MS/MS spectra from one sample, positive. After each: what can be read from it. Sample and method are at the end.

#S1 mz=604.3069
70.066 ... 1 "C4H8N+"; 151.072 ... 1; 151.084 ... 2 "C6H12N2NaO+"; 169.095 ... 1; 234.085 ... 3 "C9H13N3NaO3+"; 237.121 ... 1; 262.079 ... 3; 263.064 ... 1 "C10H12N2NaO5+"; 266.147 ... 1 "C11H21N3NaO3+"; 279.106 ... 4; 280.090 ... 13 "C10H15N3NaO5+"; 365.215 ... 1 "C13H29N6O6+"; 390.174 ... 11; 408.185 ... 7; 504.254 ... 1; 505.238 ... 16 "C21H34N6NaO7+ loss of C5H9NO"; 604.306 ... 100 "C26H43N7NaO8+ (precursor)"
Annotation: Likely formula C26H43N7O8 ([M+Na]+, ion C26H43N7NaO8+). Confidence 0.97. Collision energy 30.
Possible structures for C26H43N7O8 [M+Na]+ (probability): CC(C)C(NC(=O)C1CCCN1C(=O)C(CCCCN)NC(=O)C(CCC(N)=O)NC(=O)C1CCC(=O)N1)C(=O)O (in silico), p=0.14; none of these, p=0.86

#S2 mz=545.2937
70.066 ... 74 "C4H8N+"; 74.061 ... 36 "C3H8NO+"; 84.045 ... 10 "C4H6NO+"; 119.082 ... 36 "C4H11N2O2+"; 153.102 ... 6 "C8H13N2O+"; 171.113 ... 5 "C8H15N2O2+"; 181.097 ... 4; 195.076 ... 10 "C9H11N2O3+"; 199.107 ... 9 "C9H15N2O3+"; 213.087 ... 9 "C9H13N2O4+"; 215.139 ... 100 "C10H19N2O3+"; 230.113 ... 45 "C9H16N3O4+"; 252.098 ... 4 "C11H14N3O4+"; 298.176 ... 6 "C14H24N3O4+"; 316.186 ... 31 "C14H26N3O5+"; 331.161 ... 36 "C13H23N4O6+"; 527.282 ... 26 "C23H39N6O8+ loss of H2O"; 545.293 ... 13 "C23H41N6O9+ (precursor)"
Annotation: Likely formula C23H40N6O9 ([M+H]+, ion C23H41N6O9+). Class: Polypeptides. Confidence 0.97. Collision energy 30.

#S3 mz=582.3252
70.066 ... 26 "C4H8N+"; 84.045 ... 8 "C4H6NO+"; 84.081 ... 32 "C5H10N+"; 129.066 ... 6 "C5H9N2O2+"; 129.102 ... 100 "C6H13N2O+"; 215.139 ... 20 "C10H19N2O3+"; 240.134 ... 9 "C11H18N3O3+"; 343.234 ... 2; 368.193 ... 2; 465.245 ... 2; 582.325 ... 72 "C26H44N7O8+ (precursor)"
Annotation: Composition C26H44N7O8+; not identified further. Confidence 0.93. Collision energy 30.

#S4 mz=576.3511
64.038 ... 4; 70.066 ... 46 "C4H8N+"; 86.097 ... 11 "C5H12N+"; 110.071 ... 50 "C5H8N3+"; 116.071 ... 20 "C5H10NO2+"; 138.066 ... 7 "C6H8N3O+"; 166.061 ... 2; 178.134 ... 18 "C10H16N3+"; 183.149 ... 41 "C10H19N2O+"; 206.129 ... 5 "C11H16N3O+"; 211.144 ... 44 "C11H19N2O2+"; 223.155 ... 45; 229.154 ... 4 "C11H21N2O3+"; 251.150 ... 51; 326.207 ... 34 "C16H28N3O4+"; 439.291 ... 3 "C22H39N4O5+"; 461.286 ... 14 "C23H37N6O4+"; 576.350 ... 100 "C28H46N7O6+ (precursor)"
Annotation: Likely formula C28H45N7O6 ([M+H]+, ion C28H46N7O6+). Confidence 1.00. Collision energy 30.
Possible structures for C28H45N7O6 [M+H]+ (probability): CC(C)CC(NC(=O)C1CCCN1C(=O)C(CC(C)C)NC(=O)C(N)Cc1cnc[nH]1)C(=O)N1CCCC1C(=O)O, p=0.30; CC(C)CC(N)C(=O)NC(Cc1cnc[nH]1)C(=O)N1CCCC1C(=O)NC(CC(C)C)C(=O)N1CCCC1C(=O)O (in silico), p=0.04; none of these, p=0.66

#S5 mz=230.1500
55.055 ... 3; 70.066 ... 8 "C4H8N+"; 84.081 ... 8 "C5H10N+"; 85.040 ... 5 "C3H5N2O+"; 112.076 ... 5 "C6H10NO+"; 113.035 ... 5 "C4H5N2O2+"; 113.071 ... 4; 129.102 ... 9 "C6H13N2O+"; 139.086 ... 18 "C7H11N2O+ loss of C3H9NO2"; 141.066 ... 18 "C6H9N2O2+ loss of C4H11NO"; 152.107 ... 4; 167.118 ... 10 "C9H15N2O+ loss of CH5NO2"; 169.097 ... 43 "C8H13N2O2+ loss of C2H7NO"; 184.108 ... 6 "C8H14N3O2+ loss of C2H6O"; 186.124 ... 11 "C8H16N3O2+ loss of C2H4O"; 195.113 ... 20 "C10H15N2O2+ loss of H2O + NH3"; 213.123 ... 100 "C10H17N2O3+ loss of NH3"; 230.150 ... 83 "C10H20N3O3+ (precursor)"
Annotation: Likely formula C10H19N3O3 ([M+H]+, ion C10H20N3O3+). Confidence 0.87. Collision energy 30.
Possible structures for C10H19N3O3 [M+H]+ (probability): CC(O)C1NC(=O)C(CCCCN)NC1=O (in silico), p=0.15; none of these, p=0.85

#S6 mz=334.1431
56.050 ... 24 "C3H6N+"; 70.066 ... 20 "C4H8N+"; 74.061 ... 50 "C3H8NO+"; 82.066 ... 8 "C5H8N+"; 86.097 ... 7 "C5H12N+"; 99.056 ... 11 "C4H7N2O+"; 116.071 ... 46 "C5H10NO2+"; 127.087 ... 62 "C6H11N2O+"; 130.032 ... 8 "C5H8NOS+"; 148.042 ... 4 "C5H10NO2S+"; 155.081 ... 5 "C7H11N2O2+"; 174.058 ... 4; 187.108 ... 5 "C8H15N2O3+"; 191.085 ... 97 "C7H15N2O2S+"; 217.081 ... 5 "C8H13N2O5+"; 219.080 ... 100 "C8H15N2O3S+"; 270.145 ... 20 "C12H20N3O4+ loss of CH4OS"; 334.142 ... 39 "C13H24N3O5S+ (precursor)"
Annotation: Likely formula C13H23N3O5S ([M+H]+, ion C13H24N3O5S+). Confidence 0.99. Collision energy 30.
Possible structures for C13H23N3O5S [M+H]+ (probability): CC(NC(=O)C(N)CCS(C)=O)C(=O)N1CCCC1C(=O)O (in silico), p=0.19; CC(N)C(=O)NC(CCS(C)=O)C(=O)N1CCCC1C(=O)O (in silico), p=0.05; none of these, p=0.76

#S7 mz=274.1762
70.066 ... 10 "C4H8N+"; 84.045 ... 7 "C4H6NO+"; 84.081 ... 27 "C5H10N+"; 86.097 ... 54 "C5H12N+"; 96.045 ... 2 "C5H6NO+"; 103.123 ... 24 "C5H15N2+"; 129.066 ... 3 "C5H9N2O2+"; 130.050 ... 25 "C5H8NO3+"; 151.123 ... 5 "C9H15N2+"; 152.107 ... 8 "C9H14NO+"; 169.134 ... 30 "C9H17N2O+"; 172.060 ... 3 "C7H10NO4+"; 197.128 ... 4 "C10H17N2O2+ loss of C2H7NO2"; 211.144 ... 2; 214.155 ... 21 "C10H20N3O2+ loss of C2H4O2"; 232.165 ... 4 "C10H22N3O3+ loss of C2H2O"; 256.165 ... 8 "C12H22N3O3+ loss of H2O"; 274.176 ... 100 "C12H24N3O4+ (precursor)"
Annotation: Likely formula C12H23N3O4 ([M+H]+, ion C12H24N3O4+). Confidence 0.99. Collision energy 30.
Possible structures for C12H23N3O4 [M+H]+ (probability): CC(=O)NC(CCC(=O)NCCCCCN)C(=O)O (in silico), p=0.21; none of these, p=0.79

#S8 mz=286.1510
60.056 ... 2; 70.066 ... 6 "C4H8N+"; 84.045 ... 5 "C4H6NO+"; 98.060 ... 3 "C5H8NO+"; 115.087 ... 2 "C5H11N2O+"; 136.076 ... 2; 138.091 ... 1; 139.050 ... 7 "C6H7N2O2+"; 181.097 ... 44 "C9H13N2O2+"; 183.113 ... 2; 208.108 ... 6 "C10H14N3O2+ loss of CH6N2O2"; 209.092 ... 37 "C10H13N2O3+ loss of CH7N3O"; 226.118 ... 4 "C10H16N3O3+ loss of CH4N2O"; 227.102 ... 40 "C10H15N2O4+ loss of CH5N3"; 244.129 ... 1; 251.113 ... 4 "C11H15N4O3+ loss of H2O + NH3"; 269.124 ... 9 "C11H17N4O4+ loss of NH3"; 286.151 ... 100 "C11H20N5O4+ (precursor)"
Annotation: Likely formula C11H19N5O4 ([M+H]+, ion C11H20N5O4+). Class: Carboxylic acids and derivatives. Confidence 0.98. Collision energy 30.
Possible structures for C11H19N5O4 [M+H]+ (probability): cyclo(L-arginyl-glutamyl), N=C(N)NCCCC1NC(=O)C(CCC(=O)O)NC1=O, p=0.48; none of these, p=0.52

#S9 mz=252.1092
110.071 ... 16 "C5H8N3+"; 165.077 ... 7 "C7H9N4O+ loss of C3H5NO2"; 179.093 ... 4; 189.077 ... 20 "C9H9N4O+ loss of CH5NO2"; 190.061 ... 36 "C9H8N3O2+ loss of CH6N2O"; 193.072 ... 7 "C8H9N4O2+ loss of C2H5NO"; 207.087 ... 7 "C9H11N4O2+ loss of CH3NO"; 217.072 ... 23 "C10H9N4O2+ loss of H2O + NH3"; 218.056 ... 9; 224.114 ... 2; 235.082 ... 100 "C10H11N4O3+ loss of NH3"; 252.109 ... 81 "C10H14N5O3+ (precursor)"
Annotation: Likely formula C10H13N5O3 ([M+H]+, ion C10H14N5O3+). Class: Carboxylic acids and derivatives. Confidence 0.84. Collision energy 30.
Possible structures (probability): NC(=O)CC1NC(=O)C(Cc2cnc[nH]2)NC1=O as [M+H]+ (in silico), p=0.20; Asparaginyl-Histidine, NC(=O)CC(N)C(=O)NC(Cc1c[nH]cn1)C(=O)O as [M+H-H2O]+, p=0.04; none of these, p=0.76

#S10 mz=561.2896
70.066 ... 25 "C4H8N+"; 72.081 ... 100 "C4H10N+"; 86.097 ... 30 "C5H12N+"; 102.055 ... 11 "C4H8NO2+"; 106.050 ... 14 "C3H8NO3+"; 169.097 ... 15 "C8H13N2O2+"; 197.092 ... 22 "C9H13N2O3+"; 214.118 ... 68 "C9H16N3O3+"; 215.139 ... 11 "C10H19N2O3+"; 217.118 ... 19 "C9H17N2O4+"; 226.082 ... 11 "C9H12N3O4+"; 244.093 ... 24 "C9H14N3O5+"; 326.134 ... 14 "C14H20N3O6+"; 343.161 ... 68; 357.177 ... 12; 439.219 ... 12 "C20H31N4O7+"; 456.245 ... 69 "C20H34N5O7+"; 561.288 ... 47 "C23H41N6O10+ (precursor)"
Annotation: Likely formula C23H40N6O10 ([M+H]+, ion C23H41N6O10+). Confidence 0.97. Collision energy 30.

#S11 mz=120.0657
56.050 ... 67 "C3H6N+ loss of CH2O2 + H2O"; 57.034 ... 4 "C3H5O+ loss of CH5NO2"; 74.061 ... 100 "C3H8NO+ loss of CH2O2"; 84.045 ... 6 "C4H6NO+ loss of 2 H2O"; 102.055 ... 20 "C4H8NO2+ loss of H2O"; 120.066 ... 4 "C4H10NO3+ (precursor)"
Annotation: Composition C4H10NO3+; not identified further. Confidence 1.00. Collision energy 30.

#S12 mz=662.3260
70.066 ... 45 "C4H8N+"; 86.097 ... 3; 110.072 ... 10 "C5H8N3+"; 130.050 ... 10 "C5H8NO3+"; 147.076 ... 33 "C5H11N2O3+"; 176.082 ... 3; 221.103 ... 29 "C10H13N4O2+"; 223.082 ... 10; 227.103 ... 8 "C10H15N2O4+"; 231.088 ... 3; 244.129 ... 87 "C10H18N3O4+"; 249.098 ... 62; 278.125 ... 8; 288.110 ... 3; 306.119 ... 68; 391.209 ... 25; 419.203 ... 18; 662.326 ... 100 "C29H44N9O9+ (precursor)"
Annotation: Likely formula C29H43N9O9 ([M+H]+, ion C29H44N9O9+). Class: Polypeptides. Confidence 0.95. Collision energy 30.
Possible structures for C29H43N9O9 [M+H]+ (probability): CC(C)CC(NC(=O)CNC(=O)C(Cc1cnc[nH]1)NC(=O)C1CCC(=O)N1)C(=O)N1CCCC1C(=O)NC(CCC(N)=O)C(=O)O (in silico), p=0.12; CCC(C)C(NC(=O)CNC(=O)C(Cc1cnc[nH]1)NC(=O)C1CCC(=O)N1)C(=O)N1CCCC1C(=O)NC(CCC(N)=O)C(=O)O (in silico), p=0.09; none of these, p=0.79

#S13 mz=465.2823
70.066 ... 8 "C4H8N+"; 72.081 ... 10 "C4H10N+"; 83.061 ... 3; 86.097 ... 16 "C5H12N+"; 110.071 ... 100 "C5H8N3+"; 116.071 ... 5 "C5H10NO2+"; 138.066 ... 4 "C6H8N3O+"; 156.077 ... 15 "C6H10N3O2+"; 166.061 ... 4 "C7H8N3O2+"; 185.164 ... 6 "C10H21N2O+"; 235.119 ... 23 "C11H15N4O2+"; 251.150 ... 4; 253.129 ... 16 "C11H17N4O3+"; 279.145 ... 3; 306.227 ... 3; 332.207 ... 7 "C17H26N5O2+"; 350.218 ... 28 "C17H28N5O3+"; 465.281 ... 46 "C22H37N6O5+ (precursor)"
Annotation: Likely formula C22H36N6O5 ([M+H]+, ion C22H37N6O5+). Class: Polypeptides. Confidence 1.00. Collision energy 30.

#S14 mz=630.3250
70.035 ... 4; 70.066 ... 56 "C4H8N+"; 84.045 ... 4 "C4H6NO+"; 84.081 ... 11 "C5H10N+"; 120.081 ... 9 "C8H10N+"; 129.102 ... 21 "C6H13N2O+"; 130.050 ... 10 "C5H8NO3+"; 147.076 ... 39 "C5H11N2O3+"; 222.123 ... 7 "C11H16N3O2+"; 227.102 ... 9 "C10H15N2O4+"; 240.134 ... 6 "C11H18N3O3+"; 241.133 ... 3; 244.129 ... 88 "C10H18N3O4+"; 309.191 ... 3; 369.192 ... 7; 387.202 ... 6; 391.197 ... 8 "C19H27N4O5+"; 630.324 ... 100 "C30H44N7O8+ (precursor)"
Annotation: Likely formula C30H43N7O8 ([M+H]+, ion C30H44N7O8+). Confidence 0.99. Collision energy 30.
Possible structures for C30H43N7O8 [M+H]+ (probability): NCCCCC(NC(=O)C1CCC(=O)N1)C(=O)NC(Cc1ccccc1)C(=O)N1CCCC1C(=O)NC(CCC(N)=O)C(=O)O (in silico), p=0.23; none of these, p=0.77

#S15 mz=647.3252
70.066 ... 100 "C4H8N+"; 86.097 ... 38 "C5H12N+"; 116.071 ... 12 "C5H10NO2+"; 171.113 ... 27 "C8H15N2O2+"; 181.097 ... 43 "C9H13N2O2+"; 187.144 ... 15 "C9H19N2O2+"; 192.076 ... 7 "C9H10N3O2+"; 199.108 ... 28 "C9H15N2O3+"; 209.103 ... 24; 215.139 ... 7 "C10H19N2O3+"; 261.145 ... 10 "C11H21N2O5+"; 294.180 ... 11 "C13H22N6O2+•"; 322.187 ... 24; 459.244 ... 83; 482.260 ... 28; 500.271 ... 17; 629.313 ... 9 "C27H45N6O11+ loss of H2O"; 647.322 ... 30 "C27H47N6O12+ (precursor)"
Annotation: Likely formula C27H46N6O12 ([M+H]+, ion C27H47N6O12+). Class: Polypeptides. Confidence 0.92. Collision energy 30.

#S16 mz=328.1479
70.066 ... 2 "C4H8N+"; 82.027 ... 5 "C2H5NNaO+"; 82.035 ... 1; 86.097 ... 1; 110.021 ... 2 "C3H5NNaO2+"; 127.087 ... 1 "C6H11N2O+"; 128.032 ... 15 "C3H7NNaO3+"; 128.090 ... 1; 156.085 ... 1; 164.068 ... 1 "C7H11NNaO2+"; 195.110 ... 6 "C8H16N2NaO2+"; 215.063 ... 1 "C6H12N2NaO5+"; 223.105 ... 5 "C9H16N2NaO3+"; 241.115 ... 6 "C9H18N2NaO4+ loss of C3H5NO2"; 280.127 ... 1; 298.137 ... 2 "C11H21N3NaO5+ loss of CH2O"; 310.137 ... 6 "C12H21N3NaO5+ loss of H2O"; 328.147 ... 100 "C12H23N3NaO6+ (precursor)"
Annotation: Likely formula C12H23N3O6 ([M+Na]+, ion C12H23N3NaO6+). Confidence 0.98. Collision energy 30.

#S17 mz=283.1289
70.066 ... 9 "C4H8N+"; 72.081 ... 5 "C4H10N+"; 74.061 ... 2; 84.045 ... 5 "C4H6NO+"; 91.055 ... 5 "C7H7+"; 102.055 ... 2; 119.049 ... 7 "C8H7O+"; 120.066 ... 3; 129.102 ... 4; 136.076 ... 100 "C8H10NO+"; 265.118 ... 4; 283.128 ... 7 "C13H19N2O5+ (precursor)"
Annotation: Likely formula C13H18N2O5 ([M+H]+, ion C13H19N2O5+). Class: Carboxylic acids and derivatives. Confidence 0.98. Collision energy 30.
Possible structures for C13H18N2O5 [M+H]+ (probability): tyrosylthreonine, CC(O)C(NC(=O)C(N)Cc1ccc(O)cc1)C(=O)O, p=0.48; none of these, p=0.52

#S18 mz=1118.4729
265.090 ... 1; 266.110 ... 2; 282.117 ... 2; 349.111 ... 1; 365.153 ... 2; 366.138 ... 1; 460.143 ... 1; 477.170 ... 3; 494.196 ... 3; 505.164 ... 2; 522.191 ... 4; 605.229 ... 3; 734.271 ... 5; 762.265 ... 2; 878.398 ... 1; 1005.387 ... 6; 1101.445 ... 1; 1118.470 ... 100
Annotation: Unknown. Collision energy 30.

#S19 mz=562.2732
70.066 ... 9 "C4H8N+"; 72.081 ... 100 "C4H10N+"; 74.061 ... 9 "C3H8NO+"; 86.097 ... 90 "C5H12N+"; 134.045 ... 8 "C4H8NO4+"; 142.123 ... 13 "C8H16NO+"; 173.128 ... 38 "C8H17N2O2+"; 187.108 ... 12 "C8H15N2O3+"; 187.144 ... 22 "C9H19N2O2+"; 197.128 ... 42 "C10H17N2O2+"; 201.123 ... 10 "C9H17N2O3+"; 215.103 ... 30 "C9H15N2O4+"; 215.139 ... 33 "C10H19N2O3+"; 249.071 ... 25 "C8H13N2O7+"; 296.196 ... 41 "C15H26N3O3+"; 348.140 ... 38 "C13H22N3O8+"; 429.234 ... 23; 562.272 ... 84 "C23H40N5O11+ (precursor)"
Annotation: Likely formula C23H39N5O11 ([M+H]+, ion C23H40N5O11+). Confidence 0.99. Collision energy 30.
Possible structures for C23H39N5O11 [M+H]+ (probability): CCC(C)C(N)C(=O)NC(C(=O)NC(C(=O)NC(CC(=O)O)C(=O)NC(CC(=O)O)C(=O)O)C(C)C)C(C)O (in silico), p=0.17; none of these, p=0.83

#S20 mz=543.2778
70.066 ... 68 "C4H8N+"; 84.045 ... 6 "C4H6NO+"; 86.097 ... 8 "C5H12N+"; 115.087 ... 12 "C5H11N2O+"; 143.118 ... 4 "C7H15N2O+"; 147.076 ... 4 "C5H11N2O3+"; 183.149 ... 6 "C10H19N2O+"; 198.124 ... 7 "C9H16N3O2+"; 226.118 ... 30 "C10H16N3O3+"; 241.081 ... 4 "C10H13N2O5+"; 244.129 ... 17 "C10H18N3O4+"; 258.108 ... 15 "C10H16N3O5+"; 259.092 ... 9 "C10H15N2O6+"; 276.119 ... 6 "C10H18N3O6+"; 286.176 ... 15 "C13H24N3O4+"; 356.145 ... 7 "C15H22N3O7+"; 373.171 ... 100 "C15H25N4O7+"; 543.278 ... 12 "C23H39N6O9+ (precursor)"
Annotation: Likely formula C23H38N6O9 ([M+H]+, ion C23H39N6O9+). Confidence 0.98. Collision energy 30.
Possible structures for C23H38N6O9 [M+H]+ (probability): CCC(C)C(NC(=O)CN)C(=O)N1CCCC1C(=O)NC(CCC(N)=O)C(=O)NC(CCC(=O)O)C(=O)O (in silico), p=0.10; CC(C)CC(NC(=O)CN)C(=O)N1CCCC1C(=O)NC(CCC(N)=O)C(=O)NC(CCC(=O)O)C(=O)O (in silico), p=0.07; none of these, p=0.83
